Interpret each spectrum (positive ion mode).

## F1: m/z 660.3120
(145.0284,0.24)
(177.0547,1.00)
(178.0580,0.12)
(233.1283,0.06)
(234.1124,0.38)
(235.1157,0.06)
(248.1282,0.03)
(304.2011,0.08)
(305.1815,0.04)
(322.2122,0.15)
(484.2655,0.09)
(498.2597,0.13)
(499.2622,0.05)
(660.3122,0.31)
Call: Likely formula C33H45N3O11 ([M+H]+, ion C33H46N3O11+). Confidence 1.00. Retention 2.2 min.
Fragment ions: 145.0284: C9H5O2+ | 177.0547: C10H9O3+ | 233.1283: C13H17N2O2+ | 234.1124: C13H16NO3+ | 304.2011: C17H26N3O2+ | 322.2122: C17H28N3O3+ | 484.2655: C23H38N3O8+ | 498.2597: C27H36N3O6+ | 660.3122: precursor
Chance of each structure for C33H45N3O11 [M+H]+: COc1cc(C=CC(=O)NCCCNCCCCNC(=O)C=Cc2ccc(OC3OC(CO)C(O)C(O)C3O)c(OC)c2)ccc1O (in silico) (0.06) | COc1cc(C=CC(=O)NCCCCNCCCNC(=O)C=Cc2ccc(OC3OC(CO)C(O)C(O)C3O)c(OC)c2)ccc1O (in silico) (0.04) | something else (0.90)

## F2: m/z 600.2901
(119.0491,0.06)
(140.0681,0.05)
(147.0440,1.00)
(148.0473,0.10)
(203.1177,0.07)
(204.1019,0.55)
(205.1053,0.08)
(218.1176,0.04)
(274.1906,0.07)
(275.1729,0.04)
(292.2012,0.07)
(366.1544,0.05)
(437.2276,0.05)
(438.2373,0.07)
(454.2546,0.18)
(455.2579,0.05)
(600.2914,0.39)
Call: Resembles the [M+H]+ spectrum of Dicoumaroyl Spermidine (O=C(C=Cc1ccc(O)cc1)NCCCCNCCCNC(=O)C=Cc1ccc(O)cc1, m/z 438.2387); the precursor differs by +C6H10O5. Likely C31H41N3O9, observed as [M+H]+. Most simply a hexose added (glycoside), position undetermined. The formula is firmer than the structure. Retention 2.0 min.
Fragment ions: 119.0491: C8H7O+ | 147.0440: C9H7O2+ | 203.1177: C12H15N2O+ | 204.1019: C12H14NO2+ | 274.1906: C16H24N3O+ | 292.2012: C16H26N3O2+ | 366.1544: C18H24NO7+ | 437.2276: C22H33N2O7+ | 438.2373: C25H32N3O4+ | 454.2546: C22H36N3O7+ | 600.2914: precursor

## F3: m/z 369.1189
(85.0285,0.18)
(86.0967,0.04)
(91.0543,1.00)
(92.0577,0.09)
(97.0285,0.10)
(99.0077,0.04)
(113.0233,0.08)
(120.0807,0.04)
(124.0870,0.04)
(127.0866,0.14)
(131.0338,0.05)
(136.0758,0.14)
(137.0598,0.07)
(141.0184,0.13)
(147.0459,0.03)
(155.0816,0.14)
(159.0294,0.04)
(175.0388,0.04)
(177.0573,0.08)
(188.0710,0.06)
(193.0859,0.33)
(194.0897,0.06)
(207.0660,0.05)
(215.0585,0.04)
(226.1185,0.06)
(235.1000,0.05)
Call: Composition C17H21O9+; not identified further. Confidence 0.98. Retention 2.2 min.
Fragment ions: 85.0285: C4H5O2+ | 91.0543: C7H7+ | 97.0285: C5H5O2+ | 113.0233: C5H5O3+ | 131.0338: C5H7O4+ | 137.0598: C8H9O2+ | 141.0184: C6H5O4+ | 193.0859: C11H13O3+ | 207.0660: C11H11O4+

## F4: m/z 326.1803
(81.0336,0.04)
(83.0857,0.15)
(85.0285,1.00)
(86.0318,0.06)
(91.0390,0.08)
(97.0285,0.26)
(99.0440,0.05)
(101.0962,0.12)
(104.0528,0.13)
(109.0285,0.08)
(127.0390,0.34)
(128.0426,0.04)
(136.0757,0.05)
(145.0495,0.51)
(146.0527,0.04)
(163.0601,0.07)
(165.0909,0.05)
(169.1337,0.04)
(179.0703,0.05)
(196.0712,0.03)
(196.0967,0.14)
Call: Likely formula C13H24O8 ([M+NH4]+, ion C13H28NO8+). Confidence 0.95. Retention 2.2 min.
Fragment ions: 83.0857: C6H11+ | 85.0285: C4H5O2+ | 91.0390: C3H7O3+ | 97.0285: C5H5O2+ | 99.0440: C5H7O2+ | 101.0962: C6H13O+ | 109.0285: C6H5O2+ | 127.0390: C6H7O3+ | 145.0495: C6H9O4+ | 163.0601: C6H11O5+ | 165.0909: C10H13O2+ | 179.0703: C10H11O3+ | 196.0967: C10H14NO3+

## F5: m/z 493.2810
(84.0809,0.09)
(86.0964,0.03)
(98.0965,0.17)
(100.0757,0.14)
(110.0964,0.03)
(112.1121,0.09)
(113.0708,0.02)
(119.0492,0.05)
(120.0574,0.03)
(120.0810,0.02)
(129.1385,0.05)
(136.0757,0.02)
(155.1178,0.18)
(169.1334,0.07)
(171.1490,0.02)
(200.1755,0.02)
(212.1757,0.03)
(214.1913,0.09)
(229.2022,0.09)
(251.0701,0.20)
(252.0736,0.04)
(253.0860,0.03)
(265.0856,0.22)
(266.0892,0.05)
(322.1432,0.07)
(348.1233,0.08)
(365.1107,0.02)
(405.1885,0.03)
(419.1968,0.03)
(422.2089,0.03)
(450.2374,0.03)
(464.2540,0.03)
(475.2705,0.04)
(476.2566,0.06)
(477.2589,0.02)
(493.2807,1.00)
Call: Likely formula C28H36N4O4 ([M+H]+, ion C28H37N4O4+). Confidence 0.98. Retention 2.0 min.
Fragment ions: 84.0809: C5H10N+ | 86.0964: C5H12N+ | 98.0965: C6H12N+ | 100.0757: C5H10NO+ | 110.0964: C7H12N+ | 112.1121: C7H14N+ | 113.0708: C5H9N2O+ | 119.0492: C8H7O+ | 120.0574: C8H8O+• | 120.0810: C8H10N+ | 129.1385: C7H17N2+ | 136.0757: C8H10NO+ | 155.1178: C8H15N2O+ | 169.1334: C9H17N2O+ | 171.1490: C9H19N2O+ | 200.1755: C10H22N3O+ | 212.1757: C11H22N3O+ | 214.1913: C11H24N3O+ | 229.2022: C11H25N4O+ | 251.0701: C16H11O3+ | 253.0860: C16H13O3+ | 265.0856: C17H13O3+ | 322.1432: C20H20NO3+ | 348.1233: C21H18NO4+ | 419.1968: C25H27N2O4+ loss of C3H10N2 | 422.2089: C24H28N3O4+ loss of C4H9N | 450.2374: C26H32N3O4+ loss of C2H5N | 464.2540: C27H34N3O4+ loss of CH3N | 475.2705: C28H35N4O3+ loss of H2O | 476.2566: C28H34N3O4+ loss of NH3 | 493.2807: precursor
Chance of each structure for C28H36N4O4 [M+H]+: O=C1C2c3cc(ccc3OC2c2ccc(O)cc2)C2CC(O)=NCCCN1CCCCNCCCN2 (0.28) | O=C1CC2NCCCNCCCCN(CCCN1)C(=O)C=Cc1ccc(O)c(c1)Oc1ccc2cc1 (0.17) | O=C1CC2NCCCCNCCCN(CCCN1)C(=O)C1c3cc2ccc3OC1c1ccc(O)cc1 (0.05) | O=C1CC2NCCCNCCCCN(CCCN1)C(=O)C1c3c(cccc32)OC1c1ccc(O)cc1 (0.04) | something else (0.46)

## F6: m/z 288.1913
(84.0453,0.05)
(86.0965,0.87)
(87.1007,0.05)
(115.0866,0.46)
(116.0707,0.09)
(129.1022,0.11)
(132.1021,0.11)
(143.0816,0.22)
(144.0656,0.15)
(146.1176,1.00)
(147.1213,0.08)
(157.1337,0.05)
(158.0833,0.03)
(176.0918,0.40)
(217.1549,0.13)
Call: Likely formula C13H25N3O4 ([M+H]+, ion C13H26N3O4+). Likely class: Polypeptides. Confidence 0.96. Retention 2.0 min.
Fragment ions: 84.0453: C4H6NO+ | 86.0965: C5H12N+ | 115.0866: C5H11N2O+ | 116.0707: C5H10NO2+ | 129.1022: C6H13N2O+ | 132.1021: C6H14NO2+ | 143.0816: C6H11N2O2+ | 144.0656: C6H10NO3+ | 146.1176: C7H16NO2+ | 157.1337: C8H17N2O+ | 176.0918: C7H14NO4+ | 217.1549: C10H21N2O3+ loss of C3H5NO
Chance of each structure for C13H25N3O4 [M+H]+: COC(=O)C(CC(C)C)NC(=O)C(C)NC(=O)C(C)N (in silico) (0.12) | CCC(C)C(NC(=O)C(C)NC(=O)C(C)N)C(=O)OC (in silico) (0.04) | something else (0.84)

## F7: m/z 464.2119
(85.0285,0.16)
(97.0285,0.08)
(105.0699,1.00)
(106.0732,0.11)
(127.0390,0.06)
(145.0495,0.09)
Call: Likely formula C20H30O11 ([M+NH4]+, ion C20H34NO11+). Confidence 1.00. Retention 2.1 min.
Fragment ions: 85.0285: C4H5O2+ | 97.0285: C5H5O2+ | 105.0699: C8H9+ | 127.0390: C6H7O3+ | 145.0495: C6H9O4+
Chance of each structure for C20H30O11 [M+NH4]+: CC(OC1OC(COC2OC(CO)C(O)C(O)C2O)C(O)C(O)C1O)c1ccccc1 (0.10) | something else (0.90)

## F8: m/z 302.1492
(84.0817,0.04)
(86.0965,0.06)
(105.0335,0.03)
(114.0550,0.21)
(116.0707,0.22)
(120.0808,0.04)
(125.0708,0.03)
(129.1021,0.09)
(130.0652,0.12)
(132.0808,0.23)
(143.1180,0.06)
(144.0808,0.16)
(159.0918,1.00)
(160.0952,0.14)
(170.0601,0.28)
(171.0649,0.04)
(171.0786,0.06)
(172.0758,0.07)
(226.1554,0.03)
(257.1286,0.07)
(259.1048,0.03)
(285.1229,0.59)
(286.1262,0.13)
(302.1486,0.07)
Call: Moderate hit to trp-pro, NC(Cc1c[nH]c2ccccc12)C(=O)N1CCCC1C(=O)O; C16H19N3O3 as [M+H]+. The formula is firmer than the structure. Retention 2.1 min.
Fragment ions: 132.0808: C9H10N+ | 144.0808: C10H10N+ | 159.0918: C10H11N2+ | 170.0601: C11H8NO+ | 257.1286: C15H17N2O2+ loss of CH3NO | 285.1229: C16H17N2O3+ loss of NH3 | 302.1486: precursor

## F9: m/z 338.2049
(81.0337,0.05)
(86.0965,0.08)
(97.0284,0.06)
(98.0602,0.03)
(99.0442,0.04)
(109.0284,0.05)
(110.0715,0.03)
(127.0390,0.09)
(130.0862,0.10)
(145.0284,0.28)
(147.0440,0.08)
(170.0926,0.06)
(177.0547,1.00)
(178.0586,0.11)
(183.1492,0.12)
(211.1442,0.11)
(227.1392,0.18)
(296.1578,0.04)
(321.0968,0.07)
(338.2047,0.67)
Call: Likely formula C15H29N3O4 ([M+Na]+, ion C15H29N3NaO4+). This ion alone may not settle the call. Confidence 0.92. Retention 2.1 min.
Fragment ions: 81.0337: C5H5O+ | 86.0965: C5H12N+ | 97.0284: C5H5O2+ | 109.0284: C6H5O2+ | 127.0390: C6H7O3+ | 130.0862: C6H12NO2+ | 145.0284: C9H5O2+ | 147.0440: C9H7O2+ | 170.0926: C7H12N3O2+ | 177.0547: C10H9O3+ | 183.1492: C10H19N2O+ | 338.2047: precursor

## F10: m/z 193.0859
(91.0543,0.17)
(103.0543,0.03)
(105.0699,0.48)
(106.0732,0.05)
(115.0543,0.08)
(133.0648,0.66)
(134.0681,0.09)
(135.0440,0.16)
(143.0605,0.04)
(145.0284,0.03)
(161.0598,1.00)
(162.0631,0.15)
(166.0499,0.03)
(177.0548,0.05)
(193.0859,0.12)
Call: Composition C11H13O3+; not identified further. Possibly formed in the source. Confidence 1.00. Retention 2.2 min.
Fragment ions: 91.0543: C7H7+ | 105.0699: C8H9+ loss of C3H4O3 | 115.0543: C9H7+ loss of C2H6O3 | 133.0648: C9H9O+ loss of C2H4O2 | 135.0440: C8H7O2+ loss of C3H6O | 161.0598: C10H9O2+ loss of CH4O | 177.0548: C10H9O3+ loss of CH4 | 193.0859: precursor

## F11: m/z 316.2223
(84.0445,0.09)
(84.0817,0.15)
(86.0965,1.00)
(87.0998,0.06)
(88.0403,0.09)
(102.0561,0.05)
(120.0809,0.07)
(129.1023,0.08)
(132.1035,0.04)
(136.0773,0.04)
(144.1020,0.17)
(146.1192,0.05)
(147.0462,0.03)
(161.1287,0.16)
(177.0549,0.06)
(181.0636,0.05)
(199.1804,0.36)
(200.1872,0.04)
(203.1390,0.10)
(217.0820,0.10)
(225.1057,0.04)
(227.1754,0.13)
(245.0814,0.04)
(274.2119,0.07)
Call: Likely formula C15H29N3O4 ([M+H]+, ion C15H30N3O4+). Confidence 0.99. Retention 2.1 min.
Fragment ions: 84.0445: C4H6NO+ | 84.0817: C5H10N+ | 86.0965: C5H12N+ | 88.0403: C3H6NO2+ | 102.0561: C4H8NO2+ | 120.0809: C8H10N+ | 129.1023: C6H13N2O+ | 144.1020: C7H14NO2+ | 161.1287: C7H17N2O2+ | 199.1804: C11H23N2O+ | 203.1390: C9H19N2O3+ | 227.1754: C12H23N2O2+ loss of C3H7NO2 | 274.2119: C13H28N3O3+ loss of C2H2O
Chance of each structure for C15H29N3O4 [M+H]+: Leu-Leu-Ala, CC(C)CC(N)C(=O)NC(CC(C)C)C(=O)NC(C)C(=O)O (0.07) | Leu-Ala-Leu, CC(C)CC(N)C(=O)NC(C)C(=O)NC(CC(C)C)C(=O)O (0.05) | Leu-Ile-Ala, CCC(C)C(NC(=O)C(N)CC(C)C)C(=O)NC(C)C(=O)O (0.04) | Ile-Ala-Ile, CCC(C)C(N)C(=O)NC(C)C(=O)NC(C(=O)O)C(C)CC (0.03) | Ile-Ile-Ala, CCC(C)C(N)C(=O)NC(C(=O)NC(C)C(=O)O)C(C)CC (0.03) | something else (0.78)

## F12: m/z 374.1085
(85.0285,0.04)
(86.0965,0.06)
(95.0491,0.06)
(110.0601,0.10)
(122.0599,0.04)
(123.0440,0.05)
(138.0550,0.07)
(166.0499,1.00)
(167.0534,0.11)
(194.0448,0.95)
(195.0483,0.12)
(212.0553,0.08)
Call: C15H19NO10, [M+H]+: DIMBOA + O-Hex or an isomer (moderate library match). C1(=O)C(OC2OC(CO)C(O)C(O)C2O)Oc2cc(OC)ccc2N1O. Retention 2.0 min.
Fragment ions: 85.0285: C4H5O2+ | 95.0491: C6H7O+ | 110.0601: C6H8NO+ | 122.0599: C7H8NO+ | 138.0550: C7H8NO2+ | 166.0499: C8H8NO3+ | 194.0448: C9H8NO4+ | 212.0553: C9H10NO5+

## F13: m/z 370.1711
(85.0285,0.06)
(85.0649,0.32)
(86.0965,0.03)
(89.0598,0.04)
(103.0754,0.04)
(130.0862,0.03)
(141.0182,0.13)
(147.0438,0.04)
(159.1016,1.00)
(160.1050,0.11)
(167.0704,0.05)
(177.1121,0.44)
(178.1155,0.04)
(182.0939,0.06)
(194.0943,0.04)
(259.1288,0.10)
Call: Likely formula C14H24O10 ([M+NH4]+, ion C14H28NO10+). Confidence 0.99. Retention 2.0 min.
Fragment ions: 85.0285: C4H5O2+ | 85.0649: C5H9O+ | 89.0598: C4H9O2+ | 141.0182: C6H5O4+ | 147.0438: C9H7O2+ | 159.1016: C8H15O3+ | 167.0704: C9H11O3+ | 177.1121: C8H17O4+

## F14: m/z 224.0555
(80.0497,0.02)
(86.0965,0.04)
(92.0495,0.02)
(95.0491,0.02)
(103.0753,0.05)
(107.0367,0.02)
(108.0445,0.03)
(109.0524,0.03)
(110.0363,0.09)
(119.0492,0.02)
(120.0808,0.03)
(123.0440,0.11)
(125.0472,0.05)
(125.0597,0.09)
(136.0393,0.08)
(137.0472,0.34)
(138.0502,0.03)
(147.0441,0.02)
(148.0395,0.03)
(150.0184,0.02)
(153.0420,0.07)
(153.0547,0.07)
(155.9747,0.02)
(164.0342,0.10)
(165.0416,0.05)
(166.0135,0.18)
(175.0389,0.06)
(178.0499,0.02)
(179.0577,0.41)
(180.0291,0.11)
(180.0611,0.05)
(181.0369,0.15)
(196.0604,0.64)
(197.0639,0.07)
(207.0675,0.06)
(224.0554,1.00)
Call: Composition C10H10NO5+; not identified further. Confidence 1.00. Retention 2.0 min.
Fragment ions: 108.0445: C6H6NO+ | 110.0363: C6H6O2+• | 123.0440: C7H7O2+ | 125.0597: C7H9O2+ loss of C3HNO3 | 136.0393: C7H6NO2+ loss of C3H4O3 | 137.0472: C7H7NO2+• | 148.0395: C8H6NO2+ loss of C2H4O3 | 153.0420: C7H7NO3+• | 153.0547: C8H9O3+ loss of C2HNO2 | 164.0342: C8H6NO3+ loss of C2H4O2 | 166.0135: C7H4NO4+ loss of C3H6O | 179.0577: C9H9NO3+• | 180.0291: C8H6NO4+ loss of C2H4O | 181.0369: C8H7NO4+• | 196.0604: C9H10NO4+ loss of CO | 224.0554: precursor

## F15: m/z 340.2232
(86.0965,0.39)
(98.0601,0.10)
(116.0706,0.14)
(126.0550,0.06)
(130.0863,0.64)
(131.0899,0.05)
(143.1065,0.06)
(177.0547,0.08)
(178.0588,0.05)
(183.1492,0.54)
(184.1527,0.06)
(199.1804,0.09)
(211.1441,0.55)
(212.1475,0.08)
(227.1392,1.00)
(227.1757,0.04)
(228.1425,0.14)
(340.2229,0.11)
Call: Likely formula C17H29N3O4 ([M+H]+, ion C17H30N3O4+). Confidence 0.99. Retention 2.0 min.
Fragment ions: 86.0965: C5H12N+ | 98.0601: C5H8NO+ | 116.0706: C5H10NO2+ | 126.0550: C6H8NO2+ | 130.0863: C6H12NO2+ | 143.1065: C8H15O2+ | 177.0547: C10H9O3+ | 183.1492: C10H19N2O+ | 199.1804: C11H23N2O+ | 211.1441: C11H19N2O2+ | 227.1392: C11H19N2O3+ | 227.1757: C12H23N2O2+ | 340.2229: precursor
Chance of each structure for C17H29N3O4 [M+H]+: COC(=O)C1CCCN1C(=O)C1CCCN1C(=O)C(N)CC(C)C (in silico) (0.11) | something else (0.89)

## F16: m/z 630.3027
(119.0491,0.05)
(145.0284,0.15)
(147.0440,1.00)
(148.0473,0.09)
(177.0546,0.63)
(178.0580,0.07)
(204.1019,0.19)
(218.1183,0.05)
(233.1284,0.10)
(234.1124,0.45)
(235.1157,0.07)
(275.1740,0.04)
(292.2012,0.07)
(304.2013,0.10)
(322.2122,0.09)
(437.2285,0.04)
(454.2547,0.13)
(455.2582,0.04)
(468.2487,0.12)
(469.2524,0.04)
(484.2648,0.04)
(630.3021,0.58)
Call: Likely formula C32H43N3O10 ([M+H]+, ion C32H44N3O10+). Confidence 1.00. Retention 2.1 min.
Fragment ions: 119.0491: C8H7O+ | 145.0284: C9H5O2+ | 147.0440: C9H7O2+ | 177.0546: C10H9O3+ | 204.1019: C12H14NO2+ | 218.1183: C13H16NO2+ | 233.1284: C13H17N2O2+ | 234.1124: C13H16NO3+ | 292.2012: C16H26N3O2+ | 304.2013: C17H26N3O2+ | 322.2122: C17H28N3O3+ | 454.2547: C22H36N3O7+ | 468.2487: C26H34N3O5+ | 484.2648: C23H38N3O8+ | 630.3021: precursor

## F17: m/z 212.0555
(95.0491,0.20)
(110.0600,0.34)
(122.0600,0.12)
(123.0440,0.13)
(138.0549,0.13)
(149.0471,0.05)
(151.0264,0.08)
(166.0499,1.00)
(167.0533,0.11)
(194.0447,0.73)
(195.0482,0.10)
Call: Composition C9H10NO5+; not identified further. Confidence 1.00. Retention 2.0 min.
Fragment ions: 95.0491: C6H7O+ | 110.0600: C6H8NO+ | 122.0600: C7H8NO+ loss of C2H2O4 | 123.0440: C7H7O2+ loss of C2H3NO3 | 138.0549: C7H8NO2+ loss of C2H2O3 | 166.0499: C8H8NO3+ loss of CH2O2 | 194.0447: C9H8NO4+ loss of H2O

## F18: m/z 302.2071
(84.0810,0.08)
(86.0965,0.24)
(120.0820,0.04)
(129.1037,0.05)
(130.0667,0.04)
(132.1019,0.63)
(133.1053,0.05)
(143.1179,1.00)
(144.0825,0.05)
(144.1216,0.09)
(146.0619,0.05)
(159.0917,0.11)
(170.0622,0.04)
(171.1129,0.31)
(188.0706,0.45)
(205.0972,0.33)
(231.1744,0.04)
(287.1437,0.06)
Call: Likely formula C14H27N3O4 ([M+H]+, ion C14H28N3O4+). Confidence 0.93. Retention 2.0 min.
Fragment ions: 84.0810: C5H10N+ | 86.0965: C5H12N+ | 132.1019: C6H14NO2+ | 143.1179: C7H15N2O+ | 159.0917: C10H11N2+ | 171.1129: C8H15N2O2+

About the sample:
Species: Zea mays
Acquired on: Q-Exactive
Preparation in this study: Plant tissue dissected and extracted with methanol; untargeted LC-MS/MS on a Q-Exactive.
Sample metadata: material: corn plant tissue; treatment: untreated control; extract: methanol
Study: Corn-Bacillus Interaction V
